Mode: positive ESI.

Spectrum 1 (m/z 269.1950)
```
89.059  0.02
101.058  0.02
117.091  0.54 "C6H13O2+"
118.091  0.03
133.087  0.04 "C6H13O3+"
134.054  0.01
135.101  1.00 "C6H15O3+"
136.105  0.06
145.088  0.03
154.904  0.02
163.096  0.02
203.045  0.02
207.122  0.04
225.126  0.02
237.183  0.02
247.174  0.02
251.150  0.02
269.193  0.02 "C12H29O6+ precursor"
```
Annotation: The ion is C12H29O6+. RT = 0.9 min

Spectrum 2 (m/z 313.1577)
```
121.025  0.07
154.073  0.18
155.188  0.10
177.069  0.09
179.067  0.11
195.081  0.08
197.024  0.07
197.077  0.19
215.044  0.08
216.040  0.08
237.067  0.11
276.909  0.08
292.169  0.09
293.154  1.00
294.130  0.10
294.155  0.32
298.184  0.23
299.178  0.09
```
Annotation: Not annotated. RT = 1.0 min

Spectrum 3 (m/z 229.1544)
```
86.097  0.10 "C5H12N+"
109.111  0.09
116.071  0.73 "C5H10NO2+"
118.085  0.08 "C5H12NO2+"
162.042  0.04
181.961  0.10
181.976  0.10
183.113  0.35 "C9H15N2O2+ (loss of C2H6O)"
185.086  0.02
207.029  0.04
211.096  0.06
212.128  0.09 "C11H18NO3+ (loss of NH3)"
229.155  1.00 "C11H21N2O3+ precursor"
```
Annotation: Ion C11H21N2O3+, likely [M+H]+ of C11H20N2O3; structure open. RT = 1.5 min.
Ranked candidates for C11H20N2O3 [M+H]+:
H-Ile-Pro-OH, CCC(C)C(N)C(=O)N1CCCC1C(=O)O (19%)
Leucylproline, CC(C)CC(N)C(=O)N1CCCC1C(=O)O (10%)
none of these (71%)

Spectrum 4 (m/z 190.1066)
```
96.091  0.04
105.072  0.06
111.854  0.01
119.087  0.05
132.038  0.06
138.044  0.04
143.990  0.05
144.101  1.00 "C7H14NO2+ (loss of CH2O2)"
144.139  0.05
146.995  0.05
162.005  0.06
169.051  0.06
172.092  0.10
190.104  0.14
```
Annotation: The ion is C8H16NO4+. RT = 2.1 min

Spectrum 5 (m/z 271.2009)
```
86.096  0.16 "C5H12N+"
87.099  0.03
95.086  0.05 "C7H11+"
112.116  0.05
123.078  0.01 "C3H11N2O3+"
132.099  0.02
140.107  0.04 "C8H14NO+"
141.109  0.02
158.117  0.07 "C8H16NO2+"
208.170  0.01 "C13H22NO+ (loss of CH5NO2)"
234.953  0.03
236.898  0.01
252.962  0.03
253.189  0.01 "C14H25N2O2+ (loss of H2O)"
254.176  0.10 "C14H24NO3+ (loss of NH3)"
255.181  0.02
269.285  0.01
271.202  1.00 "C14H27N2O3+ precursor"
```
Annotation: Ion C14H27N2O3+, likely [M+H]+ of C14H26N2O3; structure open. RT = 2.4 min

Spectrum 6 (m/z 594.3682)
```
89.059  0.05 "C4H9O2+"
101.061  0.07 "C5H9O2+"
133.088  0.23
145.086  0.05 "C7H13O3+"
177.110  0.14
189.113  0.08 "C9H17O4+"
195.128  0.04
221.140  0.06 "C10H21O5+"
239.148  0.04 "C10H23O6+"
360.991  0.05
383.228  0.06
525.293  0.38
526.295  0.17
547.281  0.04
577.343  1.00 "C25H53O14+ (loss of NH3)"
578.350  0.24
579.328  0.06
594.368  0.84 "C25H56NO14+ precursor"
```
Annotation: The ion is C25H56NO14+. RT = 2.8 min

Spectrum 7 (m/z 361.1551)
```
89.058  0.01
159.071  0.02
213.136  0.02
215.091  0.02
242.053  0.02
257.072  0.04 "C14H10FN2O2+"
259.087  0.02
271.092  0.01
275.084  0.02
283.087  0.08 "C16H12FN2O2+ (loss of C3H10O2)"
284.077  0.02
301.095  0.02
325.144  0.02
332.211  0.01
343.144  0.28 "C19H20FN2O3+ (loss of H2O)"
344.151  0.06
345.156  0.02
361.155  1.00 "C19H22FN2O4+ precursor"
```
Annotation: Level 3: C19H21FN2O4 | [M+H]+ | nadifloxacin or isomer | Fc1cc2c(=O)c(C(=O)O)cn3c2c(c1N1CCC(O)CC1)CCC3C. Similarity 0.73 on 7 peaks. RT = 4.0 min

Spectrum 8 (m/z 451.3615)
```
89.059  0.39
90.064  0.08
133.085  0.30
134.089  0.07
177.110  0.16
213.225  0.04
221.131  0.05
221.153  0.06 "C14H21O2+"
257.249  0.33 "C16H33O2+"
265.162  0.06 "C12H25O6+"
283.174  0.31 "C12H27O7+"
301.273  0.14 "C18H37O3+"
306.839  0.05
349.176  0.04
385.178  0.04
407.350  0.07
433.188  0.05
451.362  1.00 "C24H51O7+ precursor"
```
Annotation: Ion C24H51O7+, likely [M+H]+ of C24H50O7; structure open. RT = 6.7 min.
Ranked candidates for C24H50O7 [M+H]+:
Hexaethylene glycol monododecyl ether, CCCCCCCCCCCCOCCOCCOCCOCCOCCOCCO (46%)
none of these (54%)

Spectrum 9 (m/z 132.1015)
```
86.097  0.82 "C5H12N+ (loss of CH2O2)"
109.022  0.17
116.969  0.11
132.102  1.00 "C6H14NO2+ precursor"
```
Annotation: Ion C6H14NO2+, likely [M+H]+ of C6H13NO2; structure open. RT = 8.8 min.
Ranked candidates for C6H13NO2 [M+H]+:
Isoleucine, CCC(C)C(N)C(=O)O (30%)
Leucine, CC(C)CC(N)C(=O)O (4%)
none of these (66%)

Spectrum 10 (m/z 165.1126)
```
83.060  0.08 "C4H7N2+ (loss of C4H6N2)"
105.041  0.10
123.993  0.02
124.084  0.12
125.081  0.06 "C5H9N4+ (loss of C3H4)"
148.088  0.26 "C8H10N3+ (loss of NH3)"
149.081  0.04 "C7H9N4+ (loss of CH4)"
165.113  1.00 "C8H13N4+ precursor"
```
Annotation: The ion is C8H13N4+. RT = 9.9 min

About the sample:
Source: Homo sapiens
MS platform: maXis
Material: facial skin swab
Clinical group: healthy
Method: C18 reverse phase, ESI positive, maXis
Extract: ethanol-water 1:1
Dataset: Shiseido skin samples
